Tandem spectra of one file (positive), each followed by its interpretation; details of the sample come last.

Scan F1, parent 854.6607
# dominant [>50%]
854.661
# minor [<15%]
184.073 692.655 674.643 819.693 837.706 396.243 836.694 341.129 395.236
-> Formula only (level 4): ion C49H93NO8P+; adduct uncertain. Eluted at 7.9 min.

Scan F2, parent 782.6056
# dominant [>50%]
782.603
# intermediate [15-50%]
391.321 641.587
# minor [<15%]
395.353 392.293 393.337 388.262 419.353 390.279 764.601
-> Composition C45H85NO7P+; not identified further. Eluted at 7.9 min.

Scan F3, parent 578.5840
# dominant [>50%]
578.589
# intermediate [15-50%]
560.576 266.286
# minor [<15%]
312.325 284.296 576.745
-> Composition C38H76NO2+; not identified further. Eluted at 8.1 min.
Structure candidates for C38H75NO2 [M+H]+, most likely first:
- N-[(E,2S,3R)-3-hydroxyoctadec-4-en-2-yl]icosanamide, CCCCCCCCCCCCCC=CC(O)C(C)NC(=O)CCCCCCCCCCCCCCCCCCC: 0.30
- N-[(E,2R)-1-hydroxyoctadec-4-en-2-yl]icosanamide, CCCCCCCCCCCCCC=CCC(CO)NC(=O)CCCCCCCCCCCCCCCCCCC: 0.05
- other: 0.65

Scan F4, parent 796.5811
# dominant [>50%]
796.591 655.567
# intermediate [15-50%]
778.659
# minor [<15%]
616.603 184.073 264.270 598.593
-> Lipid: PE 40:4 (C45H82NO8P, [M+H]+). Eluted at 7.4 min.

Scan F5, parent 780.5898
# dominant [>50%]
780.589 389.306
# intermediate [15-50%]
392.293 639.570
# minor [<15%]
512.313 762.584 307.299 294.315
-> Ion C45H83NO7P+, likely [M+H]+ of C45H82NO7P; structure open. Eluted at 7.7 min.

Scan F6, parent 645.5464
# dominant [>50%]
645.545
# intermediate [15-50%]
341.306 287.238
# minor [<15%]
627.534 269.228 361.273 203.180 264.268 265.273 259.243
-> Composition C41H73O5+; not identified further. Eluted at 8.1 min.

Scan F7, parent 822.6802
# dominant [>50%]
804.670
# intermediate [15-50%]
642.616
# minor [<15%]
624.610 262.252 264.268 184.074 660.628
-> Ion C49H92NO8+, likely [M+H]+ of C49H91NO8; structure open. Likely class: Sphingolipids. Eluted at 7.7 min.

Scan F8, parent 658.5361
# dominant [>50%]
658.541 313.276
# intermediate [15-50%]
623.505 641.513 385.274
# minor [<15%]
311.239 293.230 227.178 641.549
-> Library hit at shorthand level: DG 16:0_22:6 | C41H68O5 | [M+NH4]+. Eluted at 7.4 min.

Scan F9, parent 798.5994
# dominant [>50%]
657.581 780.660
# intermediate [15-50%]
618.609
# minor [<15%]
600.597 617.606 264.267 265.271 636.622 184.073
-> [M+H]+ of PE 40:3, C45H84NO8P (rule-based lipid annotation). Only the total of carbons and double bonds is known. Eluted at 7.6 min.

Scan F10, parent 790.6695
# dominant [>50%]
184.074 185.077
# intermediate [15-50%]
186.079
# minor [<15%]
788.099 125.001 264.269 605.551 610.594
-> Level 3: PC O-37:0 | C45H92NO7P | [M+H]+. Eluted at 7.4 min.

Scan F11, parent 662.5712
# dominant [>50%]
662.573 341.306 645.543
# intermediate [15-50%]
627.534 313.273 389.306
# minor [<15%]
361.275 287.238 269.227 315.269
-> [M+NH4]+ of DG 38:4, C41H72O5 (rule-based lipid annotation). Eluted at 7.8 min.

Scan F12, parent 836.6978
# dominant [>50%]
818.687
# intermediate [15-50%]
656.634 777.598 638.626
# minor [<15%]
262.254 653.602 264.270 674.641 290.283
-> Composition C50H94NO8+; not identified further. Likely class: Sphingolipids. Eluted at 8.0 min.

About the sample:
Sample origin: Mus musculus
Genotype: db/m
Health: control
Material: sciatic nerve
Enos background: +/+
Data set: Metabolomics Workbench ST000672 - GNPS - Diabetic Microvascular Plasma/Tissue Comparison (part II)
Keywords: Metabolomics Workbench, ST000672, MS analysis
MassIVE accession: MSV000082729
